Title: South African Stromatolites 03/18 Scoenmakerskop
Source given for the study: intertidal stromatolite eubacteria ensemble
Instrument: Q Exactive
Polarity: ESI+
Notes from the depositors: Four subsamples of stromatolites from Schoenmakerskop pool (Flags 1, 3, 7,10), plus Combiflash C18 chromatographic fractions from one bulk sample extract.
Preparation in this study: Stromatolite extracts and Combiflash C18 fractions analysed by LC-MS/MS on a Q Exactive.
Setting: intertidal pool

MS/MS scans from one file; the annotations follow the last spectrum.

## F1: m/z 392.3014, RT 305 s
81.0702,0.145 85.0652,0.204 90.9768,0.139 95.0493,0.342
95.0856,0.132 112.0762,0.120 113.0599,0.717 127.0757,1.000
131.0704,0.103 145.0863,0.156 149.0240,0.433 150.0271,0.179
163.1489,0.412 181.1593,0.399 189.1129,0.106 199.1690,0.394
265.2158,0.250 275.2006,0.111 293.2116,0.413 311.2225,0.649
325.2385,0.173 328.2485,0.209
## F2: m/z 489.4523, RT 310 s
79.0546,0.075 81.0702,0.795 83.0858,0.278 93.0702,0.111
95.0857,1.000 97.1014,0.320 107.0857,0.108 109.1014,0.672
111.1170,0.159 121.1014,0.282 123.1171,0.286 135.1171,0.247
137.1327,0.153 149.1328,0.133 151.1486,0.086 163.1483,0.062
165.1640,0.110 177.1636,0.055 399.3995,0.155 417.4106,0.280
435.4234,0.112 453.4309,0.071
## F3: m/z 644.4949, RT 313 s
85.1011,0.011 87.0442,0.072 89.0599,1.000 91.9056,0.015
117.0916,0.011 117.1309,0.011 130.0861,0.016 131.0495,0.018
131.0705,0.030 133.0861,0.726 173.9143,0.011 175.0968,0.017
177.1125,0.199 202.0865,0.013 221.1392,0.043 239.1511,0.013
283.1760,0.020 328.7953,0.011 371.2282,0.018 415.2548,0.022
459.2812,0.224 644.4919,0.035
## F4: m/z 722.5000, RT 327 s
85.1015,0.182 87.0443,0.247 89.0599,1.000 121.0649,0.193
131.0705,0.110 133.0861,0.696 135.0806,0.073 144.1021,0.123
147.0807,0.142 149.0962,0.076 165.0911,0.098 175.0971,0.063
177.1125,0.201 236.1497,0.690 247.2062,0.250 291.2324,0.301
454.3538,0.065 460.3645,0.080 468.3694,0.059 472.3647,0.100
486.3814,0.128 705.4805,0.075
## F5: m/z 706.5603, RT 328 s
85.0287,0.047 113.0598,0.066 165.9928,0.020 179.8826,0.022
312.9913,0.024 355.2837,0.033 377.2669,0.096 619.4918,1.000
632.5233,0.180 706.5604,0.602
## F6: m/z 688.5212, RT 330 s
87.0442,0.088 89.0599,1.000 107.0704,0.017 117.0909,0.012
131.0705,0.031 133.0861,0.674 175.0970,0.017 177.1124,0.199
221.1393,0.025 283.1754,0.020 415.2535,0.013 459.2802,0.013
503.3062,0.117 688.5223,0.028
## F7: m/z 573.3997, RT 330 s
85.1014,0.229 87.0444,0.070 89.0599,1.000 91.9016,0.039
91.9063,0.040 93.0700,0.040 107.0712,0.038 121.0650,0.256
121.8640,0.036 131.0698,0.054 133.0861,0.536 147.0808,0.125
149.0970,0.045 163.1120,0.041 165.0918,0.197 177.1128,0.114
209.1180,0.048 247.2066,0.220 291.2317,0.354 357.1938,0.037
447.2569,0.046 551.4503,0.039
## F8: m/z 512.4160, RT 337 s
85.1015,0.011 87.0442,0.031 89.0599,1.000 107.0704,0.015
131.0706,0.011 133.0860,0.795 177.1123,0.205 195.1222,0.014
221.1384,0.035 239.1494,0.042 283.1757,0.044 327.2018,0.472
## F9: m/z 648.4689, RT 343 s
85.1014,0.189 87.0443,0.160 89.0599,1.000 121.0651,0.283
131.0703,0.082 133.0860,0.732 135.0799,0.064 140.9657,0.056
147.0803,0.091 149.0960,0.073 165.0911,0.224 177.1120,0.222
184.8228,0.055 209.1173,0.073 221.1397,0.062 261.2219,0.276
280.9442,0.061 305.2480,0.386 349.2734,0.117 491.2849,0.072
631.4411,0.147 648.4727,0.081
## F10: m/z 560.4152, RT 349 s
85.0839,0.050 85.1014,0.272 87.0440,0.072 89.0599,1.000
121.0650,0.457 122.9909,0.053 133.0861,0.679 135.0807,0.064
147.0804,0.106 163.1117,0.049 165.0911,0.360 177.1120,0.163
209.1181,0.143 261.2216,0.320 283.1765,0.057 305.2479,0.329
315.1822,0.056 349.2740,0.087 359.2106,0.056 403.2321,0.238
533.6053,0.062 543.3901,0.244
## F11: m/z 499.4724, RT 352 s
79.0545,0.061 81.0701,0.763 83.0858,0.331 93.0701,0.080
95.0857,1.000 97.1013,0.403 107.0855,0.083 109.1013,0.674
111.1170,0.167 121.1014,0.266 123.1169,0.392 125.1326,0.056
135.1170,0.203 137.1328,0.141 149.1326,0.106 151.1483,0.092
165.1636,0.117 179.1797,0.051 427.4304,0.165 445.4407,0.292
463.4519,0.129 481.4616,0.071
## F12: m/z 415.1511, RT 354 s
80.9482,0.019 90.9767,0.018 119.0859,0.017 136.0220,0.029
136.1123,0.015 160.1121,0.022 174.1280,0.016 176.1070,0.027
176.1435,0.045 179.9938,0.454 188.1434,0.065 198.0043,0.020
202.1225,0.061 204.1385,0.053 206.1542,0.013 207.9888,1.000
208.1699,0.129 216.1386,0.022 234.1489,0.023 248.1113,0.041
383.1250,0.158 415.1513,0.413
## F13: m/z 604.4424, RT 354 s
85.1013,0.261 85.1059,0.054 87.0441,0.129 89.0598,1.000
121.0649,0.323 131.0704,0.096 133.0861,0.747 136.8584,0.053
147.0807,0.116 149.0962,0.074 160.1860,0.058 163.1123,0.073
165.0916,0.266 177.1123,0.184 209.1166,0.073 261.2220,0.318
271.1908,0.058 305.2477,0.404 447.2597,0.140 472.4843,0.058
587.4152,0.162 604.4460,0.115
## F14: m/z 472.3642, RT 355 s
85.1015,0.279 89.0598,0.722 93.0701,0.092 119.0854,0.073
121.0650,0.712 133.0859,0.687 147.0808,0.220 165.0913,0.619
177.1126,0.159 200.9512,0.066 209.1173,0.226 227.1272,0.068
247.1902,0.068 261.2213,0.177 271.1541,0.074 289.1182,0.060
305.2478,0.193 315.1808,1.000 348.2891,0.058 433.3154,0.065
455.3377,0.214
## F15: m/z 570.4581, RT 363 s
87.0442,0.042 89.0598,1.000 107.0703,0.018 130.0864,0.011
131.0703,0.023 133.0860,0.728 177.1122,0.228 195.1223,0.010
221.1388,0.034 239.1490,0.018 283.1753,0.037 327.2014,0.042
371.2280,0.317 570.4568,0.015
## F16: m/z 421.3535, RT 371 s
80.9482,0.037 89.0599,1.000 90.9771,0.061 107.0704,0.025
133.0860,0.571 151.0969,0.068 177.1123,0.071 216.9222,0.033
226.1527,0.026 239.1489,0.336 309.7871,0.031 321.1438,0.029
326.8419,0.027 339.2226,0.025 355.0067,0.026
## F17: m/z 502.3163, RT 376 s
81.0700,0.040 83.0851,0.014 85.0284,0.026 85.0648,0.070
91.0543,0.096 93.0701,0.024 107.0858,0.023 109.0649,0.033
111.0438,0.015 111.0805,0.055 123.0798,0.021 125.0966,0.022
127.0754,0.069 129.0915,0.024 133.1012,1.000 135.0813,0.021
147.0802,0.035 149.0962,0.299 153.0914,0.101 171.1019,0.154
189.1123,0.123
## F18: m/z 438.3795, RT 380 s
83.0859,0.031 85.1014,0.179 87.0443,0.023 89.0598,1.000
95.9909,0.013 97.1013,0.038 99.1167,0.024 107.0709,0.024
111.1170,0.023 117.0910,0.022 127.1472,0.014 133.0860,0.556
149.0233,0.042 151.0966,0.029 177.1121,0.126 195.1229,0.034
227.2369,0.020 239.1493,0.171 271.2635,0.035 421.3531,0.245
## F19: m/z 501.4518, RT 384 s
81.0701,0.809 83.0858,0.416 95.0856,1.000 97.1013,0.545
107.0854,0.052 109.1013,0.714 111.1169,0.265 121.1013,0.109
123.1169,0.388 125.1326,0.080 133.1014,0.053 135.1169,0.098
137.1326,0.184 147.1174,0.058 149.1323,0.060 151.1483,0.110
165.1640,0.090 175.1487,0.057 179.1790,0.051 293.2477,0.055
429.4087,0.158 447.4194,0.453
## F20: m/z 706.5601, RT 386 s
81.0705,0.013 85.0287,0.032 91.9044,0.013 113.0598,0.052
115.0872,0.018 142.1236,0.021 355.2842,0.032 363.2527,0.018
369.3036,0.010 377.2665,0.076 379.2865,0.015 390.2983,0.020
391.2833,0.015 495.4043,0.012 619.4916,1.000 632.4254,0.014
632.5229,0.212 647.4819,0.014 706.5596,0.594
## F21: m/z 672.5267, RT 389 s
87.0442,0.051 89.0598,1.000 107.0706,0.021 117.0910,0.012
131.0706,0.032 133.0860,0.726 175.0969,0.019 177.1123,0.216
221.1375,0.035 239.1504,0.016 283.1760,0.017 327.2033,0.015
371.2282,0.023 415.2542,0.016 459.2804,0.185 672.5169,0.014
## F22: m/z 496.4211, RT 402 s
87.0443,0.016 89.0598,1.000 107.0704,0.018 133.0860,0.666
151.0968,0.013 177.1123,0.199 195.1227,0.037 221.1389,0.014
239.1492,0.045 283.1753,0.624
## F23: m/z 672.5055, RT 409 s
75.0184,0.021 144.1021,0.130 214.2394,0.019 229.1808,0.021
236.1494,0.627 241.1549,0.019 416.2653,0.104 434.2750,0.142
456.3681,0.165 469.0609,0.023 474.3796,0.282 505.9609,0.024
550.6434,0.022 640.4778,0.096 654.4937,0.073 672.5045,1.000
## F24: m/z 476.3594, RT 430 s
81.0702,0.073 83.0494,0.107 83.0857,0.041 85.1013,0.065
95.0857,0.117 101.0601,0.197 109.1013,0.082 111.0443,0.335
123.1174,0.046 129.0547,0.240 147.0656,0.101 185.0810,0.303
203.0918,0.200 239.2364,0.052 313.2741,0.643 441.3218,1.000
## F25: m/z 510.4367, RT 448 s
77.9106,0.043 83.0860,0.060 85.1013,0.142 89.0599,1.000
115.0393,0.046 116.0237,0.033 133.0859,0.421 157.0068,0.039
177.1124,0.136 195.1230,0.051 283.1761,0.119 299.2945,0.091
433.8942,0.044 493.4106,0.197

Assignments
F1 (392.3014): The ion is C20H42NO6+.
Fragment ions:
  81.0702 C6H9+
  85.0652 C5H9O+
  95.0493 C6H7O+
  95.0856 C7H11+
  113.0599 C6H9O2+
  127.0757 C7H11O2+
  131.0704 C6H11O3+
  145.0863 C7H13O3+
  163.1489 C12H19+
  181.1593 C12H21O+
  189.1129 C9H17O4+
  199.1690 C12H23O2+ loss of C8H19NO4
  265.2158 C17H29O2+ loss of C3H13NO4
  275.2006 C18H27O2+ loss of C2H15NO4
  293.2116 C18H29O3+ loss of C2H13NO3
  311.2225 C18H31O4+ loss of C2H11NO2
  325.2385 C19H33O4+ loss of CH9NO2
  328.2485 C18H34NO4+ loss of C2H8O2
F2 (489.4523): Ion C29H61O5+, likely [M+H]+ of C29H60O5; structure open. Class: Fatty Acyls.
Fragment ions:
  79.0546 C6H7+
  81.0702 C6H9+
  83.0858 C6H11+
  93.0702 C7H9+
  95.0857 C7H11+
  97.1014 C7H13+
  107.0857 C8H11+
  109.1014 C8H13+
  111.1170 C8H15+
  121.1014 C9H13+
  123.1171 C9H15+
  135.1171 C10H15+
  137.1327 C10H17+
  149.1328 C11H17+
  151.1486 C11H19+
  163.1483 C12H19+
  165.1640 C12H21+
  177.1636 C13H21+
  399.3995 C29H51+ loss of H10O5
  417.4106 C29H53O+ loss of H8O4
  453.4309 C29H57O3+ loss of 2 H2O
F3 (644.4949): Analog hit: Polidocanol | CCCCCCCCCCCCOCCOCCOCCOCCOCCOCCOCCOCCOCCO | [M+NH4]+ | delta +44.0262 | +C2H4O. So [M+NH4]+ of C32H66O11. The link is tentative.
Fragment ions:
  85.1011 C6H13+
  87.0442 C4H7O2+
  89.0599 C4H9O2+
  117.0916 C6H13O2+
  131.0705 C6H11O3+
  133.0861 C6H13O3+
  175.0968 C8H15O4+
  177.1125 C8H17O4+
  221.1392 C10H21O5+
  283.1760 C12H27O7+
  371.2282 C16H35O9+
  415.2548 C18H39O10+
  459.2812 C20H43O11+ loss of C12H27N
  644.4919 C32H70NO11+ precursor
F4 (722.5000): Fragments are those of a DGTS or DGTA betaine lipid. Mass fits DGTS 34:9, C44H67NO7, as [M+H]+.
Fragment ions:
  85.1015 C6H13+
  87.0443 C4H7O2+
  121.0649 C8H9O+
  131.0705 C6H11O3+
  135.0806 C9H11O+
  144.1021 C7H14NO2+
  147.0807 C10H11O+
  149.0962 C10H13O+
  165.0911 C10H13O2+
  175.0971 C8H15O4+
  236.1497 C10H22NO5+
  247.2062 C17H27O+
  291.2324 C19H31O2+
  454.3538 C26H48NO5+
  460.3645 C25H50NO6+
  468.3694 C27H50NO5+
  472.3647 C26H50NO6+
  486.3814 C27H52NO6+
F5 (706.5603): Ion formula probably C40H77NNaO7+.
Fragment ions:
  85.0287 C4H5O2+
  113.0598 C6H9O2+
  377.2669 C21H38NaO4+
  706.5604 C40H77NNaO7+ precursor
F6 (688.5212): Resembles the [M+NH4]+ spectrum of Polidocanol (CCCCCCCCCCCCOCCOCCOCCOCCOCCOCCOCCOCCOCCO, m/z 600.4681); the precursor differs by +C4H8O2. Likely C34H70O12, observed as [M+NH4]+. The formula is firmer than the structure.
Fragment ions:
  87.0442 C4H7O2+
  89.0599 C4H9O2+
  107.0704 C4H11O3+
  117.0909 C6H13O2+
  131.0705 C6H11O3+
  133.0861 C6H13O3+
  175.0970 C8H15O4+
  177.1124 C8H17O4+
  221.1393 C10H21O5+
  283.1754 C12H27O7+
  415.2535 C18H39O10+
  459.2802 C20H43O11+
  503.3062 C22H47O12+ loss of C12H27N
  688.5223 C34H74NO12+ precursor
F7 (573.3997): The ion is C31H57O9+. Class: Phenol ethers.
Fragment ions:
  85.1014 C6H13+
  87.0444 C4H7O2+
  93.0700 C7H9+
  121.0650 C8H9O+
  131.0698 C6H11O3+
  147.0808 C10H11O+
  149.0970 C10H13O+
  163.1120 C11H15O+
  165.0918 C10H13O2+
  209.1180 C12H17O3+
  247.2066 C17H27O+
  291.2317 C19H31O2+
F8 (512.4160): Ion C26H58NO8+, likely [M+NH4]+ of C26H54O8; structure open.
Chance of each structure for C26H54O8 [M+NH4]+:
  Dodecylheptaglycol, CCCCCCCCCCCCOCCOCCOCCOCCOCCOCCOCCO: 0.30
  CCCCCCCCCCC(C)OCCOCCOCCOCCOCCOCCOCCO (in silico): 0.05
  none of these: 0.65
Fragment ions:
  89.0599 C4H9O2+
  133.0860 C6H13O3+
  177.1123 C8H17O4+
  239.1494 C10H23O6+
  283.1757 C12H27O7+
  327.2018 C14H31O8+ loss of C12H27N
F9 (648.4689): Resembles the [M+NH4]+ spectrum of Nonoxynol-9 (CCCCCCCCCc1ccc(OCCOCCOCCOCCOCCOCCOCCOCCOCCO)cc1, m/z 634.4525); the precursor differs by +CH2. Ion C34H66NO10+, neutral C34H62O10. Reads as one more CH2 (methylated form or homolog). The link is tentative.
Fragment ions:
  85.1014 C6H13+
  87.0443 C4H7O2+
  121.0651 C8H9O+
  131.0703 C6H11O3+
  135.0799 C9H11O+
  147.0803 C10H11O+
  149.0960 C10H13O+
  165.0911 C10H13O2+
  209.1173 C12H17O3+
  261.2219 C18H29O+
  305.2480 C20H33O2+
  349.2734 C22H37O3+
  491.2849 C24H43O10+ loss of C10H23N
  631.4411 C34H63O10+ loss of NH3
  648.4727 C34H66NO10+ precursor
F10 (560.4152): Ion C30H58NO8+, likely [M+NH4]+ of C30H54O8; structure open.
Fragment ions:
  85.1014 C6H13+
  87.0440 C4H7O2+
  121.0650 C8H9O+
  135.0807 C9H11O+
  147.0804 C10H11O+
  163.1117 C11H15O+
  165.0911 C10H13O2+
  209.1181 C12H17O3+
  261.2216 C18H29O+
  283.1765 C12H27O7+
  305.2479 C20H33O2+
  403.2321 C20H35O8+ loss of C10H23N
  543.3901 C30H55O8+ loss of NH3
F11 (499.4724): The ion is C31H63O4+.
Fragment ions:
  79.0545 C6H7+
  81.0701 C6H9+
  83.0858 C6H11+
  93.0701 C7H9+
  95.0857 C7H11+
  97.1013 C7H13+
  107.0855 C8H11+
  109.1013 C8H13+
  111.1170 C8H15+
  121.1014 C9H13+
  123.1169 C9H15+
  125.1326 C9H17+
  135.1170 C10H15+
  137.1328 C10H17+
  149.1326 C11H17+
  151.1483 C11H19+
  165.1636 C12H21+
  179.1797 C13H23+
  427.4304 C31H55+ loss of H8O4
  445.4407 C31H57O+ loss of 3 H2O
  463.4519 C31H59O2+ loss of 2 H2O
  481.4616 C31H61O3+ loss of H2O
F12 (415.1511): Ion C22H27N2O2S2+, likely [M+H]+ of C22H26N2O2S2; structure open.
Chance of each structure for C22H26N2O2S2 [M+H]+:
  CCc1cccc(C)c1N(C(=O)CSc1nc2ccccc2s1)C(C)COC: 0.44
  none of these: 0.56
Fragment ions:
  176.1435 C12H18N+
  179.9938 C8H6NS2+
  188.1434 C13H18N+
  202.1225 C13H16NO+
  204.1385 C13H18NO+
  207.9888 C9H6NOS2+
  208.1699 C13H22NO+
  248.1113 C14H18NOS+ loss of C8H9NOS
  383.1250 C21H23N2OS2+ loss of CH4O
  415.1513 C22H27N2O2S2+ precursor
F13 (604.4424): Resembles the [M+NH4]+ spectrum of Nonoxynol-9 (CCCCCCCCCc1ccc(OCCOCCOCCOCCOCCOCCOCCOCCOCCO)cc1, m/z 634.4525); the precursor differs by -CH2O. Likely C32H58O9, observed as [M+NH4]+. Treat the relationship as a lead only.
Fragment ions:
  85.1013 C6H13+
  87.0441 C4H7O2+
  121.0649 C8H9O+
  131.0704 C6H11O3+
  147.0807 C10H11O+
  149.0962 C10H13O+
  163.1123 C11H15O+
  165.0916 C10H13O2+
  209.1166 C12H17O3+
  261.2220 C18H29O+
  305.2477 C20H33O2+
  587.4152 C32H59O9+ loss of NH3
  604.4460 C32H62NO9+ precursor
F14 (472.3642): The ion is C26H50NO6+.
Fragment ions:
  85.1015 C6H13+
  93.0701 C7H9+
  119.0854 C9H11+
  121.0650 C8H9O+
  147.0808 C10H11O+
  165.0913 C10H13O2+
  209.1173 C12H17O3+
  227.1272 C12H19O4+
  247.1902 C13H27O4+
  271.1541 C14H23O5+
  315.1808 C16H27O6+ loss of C10H23N
  455.3377 C26H47O6+ loss of NH3
F15 (570.4581): Ion C29H64NO9+, likely [M+NH4]+ of C29H60O9; structure open.
Chance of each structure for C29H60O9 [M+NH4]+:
  CCCCCCCCCCCC(C)OCCOCCOCCOCCOCCOCCOCCOCCO: 0.26
  CCCCCCCCCCCCCOCCOCCOCCOCCOCCOCCOCCOCCO: 0.14
  CCCCCCCCCCC(CC)OCCOCCOCCOCCOCCOCCOCCOCCO (in silico): 0.04
  CCCCCCC(CCCCCC)OCCOCCOCCOCCOCCOCCOCCOCCO (in silico): 0.03
  none of these: 0.53
Fragment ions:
  87.0442 C4H7O2+
  89.0598 C4H9O2+
  133.0860 C6H13O3+
  177.1122 C8H17O4+
  327.2014 C14H31O8+
  371.2280 C16H35O9+ loss of C13H29N
  570.4568 C29H64NO9+ precursor
F16 (421.3535): Ion C23H49O6+, likely [M+H]+ of C23H48O6; structure open.
Chance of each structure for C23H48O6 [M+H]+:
  2-[2-[2-[2-(2-tridecoxyethoxy)ethoxy]ethoxy]ethoxy]ethanol, CCCCCCCCCCCCCOCCOCCOCCOCCOCCO: 0.16
  CCCCCCCCCCCC(C)OCCOCCOCCOCCOCCO (in silico): 0.08
  none of these: 0.76
Fragment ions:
  151.0969 C6H15O4+
  239.1489 C10H23O6+ loss of C13H26
F17 (502.3163): C29H40O6, [M+NH4]+: C12OC(c3ccc(CCC)cc3)OC(CCC)C1OC(c1ccc(CCC)cc1)OC2C(O)CO or an isomer (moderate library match).
Fragment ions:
  85.0648 C5H9O+
  91.0543 C7H7+
  109.0649 C7H9O+
  133.1012 C10H13+
  147.0802 C10H11O+
  149.0962 C10H13O+
  153.0914 C9H13O2+
  171.1019 C9H15O3+
  189.1123 C9H17O4+
F18 (438.3795): Ion C23H52NO6+, likely [M+NH4]+ of C23H48O6; structure open.
Chance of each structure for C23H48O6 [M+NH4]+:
  2-[2-[2-[2-(2-tridecoxyethoxy)ethoxy]ethoxy]ethoxy]ethanol, CCCCCCCCCCCCCOCCOCCOCCOCCOCCO: 0.30
  none of these: 0.70
Fragment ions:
  85.1014 C6H13+
  239.1493 C10H23O6+ loss of C13H29N
  421.3531 C23H49O6+ loss of NH3
F19 (501.4518): Ion C30H61O5+, likely [M+H]+ of C30H60O5; structure open.
Chance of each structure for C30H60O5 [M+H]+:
  15,28,30-trihydroxytriacontanoic acid, O=C(O)CCCCCCCCCCCCCC(O)CCCCCCCCCCCCC(O)CCO: 0.06
  2-[2,2,3,3-tetrakis(2-hydroxyethyl)cycloicosyl]ethanol, OCCC1CCCCCCCCCCCCCCCCCC(CCO)(CCO)C1(CCO)CCO: 0.04
  none of these: 0.90
Fragment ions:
  81.0701 C6H9+
  83.0858 C6H11+
  95.0856 C7H11+
  97.1013 C7H13+
  107.0854 C8H11+
  109.1013 C8H13+
  111.1169 C8H15+
  121.1013 C9H13+
  123.1169 C9H15+
  125.1326 C9H17+
  133.1014 C10H13+
  135.1169 C10H15+
  137.1326 C10H17+
  147.1174 C11H15+
  149.1323 C11H17+
  151.1483 C11H19+
  165.1640 C12H21+
  175.1487 C13H19+
  179.1790 C13H23+
  429.4087 C30H53O+ loss of H8O4
  447.4194 C30H55O2+ loss of 3 H2O
F20 (706.5601): Ion formula probably C40H77NNaO7+.
Fragment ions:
  113.0598 C6H9O2+
  377.2665 C21H38NaO4+
  632.5229 C37H71NNaO5+ loss of C3H6O2
  706.5596 C40H77NNaO7+ precursor
F21 (672.5267): Ion C34H74NO11+, likely [M+NH4]+ of C34H70O11; structure open.
Chance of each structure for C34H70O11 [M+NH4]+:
  CCCCCCCCCCCCCCOCCOCCOCCOCCOCCOCCOCCOCCOCCOCCO: 0.28
  CCCCCCCCCCCCC(C)OCCOCCOCCOCCOCCOCCOCCOCCOCCOCCO (in silico): 0.05
  none of these: 0.67
Fragment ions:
  87.0442 C4H7O2+
  89.0598 C4H9O2+
  133.0860 C6H13O3+
  177.1123 C8H17O4+
  459.2804 C20H43O11+
F22 (496.4211): Ion C26H58NO7+, likely [M+NH4]+ of C26H54O7; structure open.
Chance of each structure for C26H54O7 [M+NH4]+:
  3,6,9,12,15,18-Hexaoxadotriacontan-1-ol, CCCCCCCCCCCCCCOCCOCCOCCOCCOCCOCCO: 0.30
  CCCCCCCCCCCCC(C)OCCOCCOCCOCCOCCOCCO (in silico): 0.07
  none of these: 0.63
Fragment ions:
  239.1492 C10H23O6+
  283.1753 C12H27O7+
F23 (672.5055): C37H70NO9+ fits the precursor and fragments; [M+H]+ of C37H69NO9. Structure not assigned.
Fragment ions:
  144.1021 C7H14NO2+
  236.1494 C10H22NO5+
  416.2653 C21H38NO7+
  434.2750 C21H40NO8+
  456.3681 C26H50NO5+
  474.3796 C26H52NO6+ loss of C11H18O3
  640.4778 C36H66NO8+ loss of CH4O
  654.4937 C37H68NO8+ loss of H2O
  672.5045 C37H70NO9+ precursor
F24 (476.3594): The ion is C25H50NO7+.
Fragment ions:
  81.0702 C6H9+
  83.0494 C5H7O+
  83.0857 C6H11+
  85.1013 C6H13+
  95.0857 C7H11+
  101.0601 C5H9O2+
  109.1013 C8H13+
  111.0443 C6H7O2+
  123.1174 C9H15+
  129.0547 C6H9O3+
  147.0656 C6H11O4+
  185.0810 C9H13O4+
  203.0918 C9H15O5+
  239.2364 C16H31O+
  313.2741 C19H37O3+ loss of C6H13NO4
  441.3218 C25H45O6+ loss of H2O + NH3
F25 (510.4367): Ion C27H60NO7+, likely [M+NH4]+ of C27H56O7; structure open. Class: Organooxygen compounds.
Chance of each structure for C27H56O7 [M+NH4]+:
  CCCCCCCCCCCCCCCOCCOCCOCCOCCOCCOCCO: 0.50
  none of these: 0.50
Fragment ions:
  83.0860 C6H11+
  85.1013 C6H13+
  115.0393 C5H7O3+
  195.1230 C8H19O5+
  283.1761 C12H27O7+
  493.4106 C27H57O7+ loss of NH3
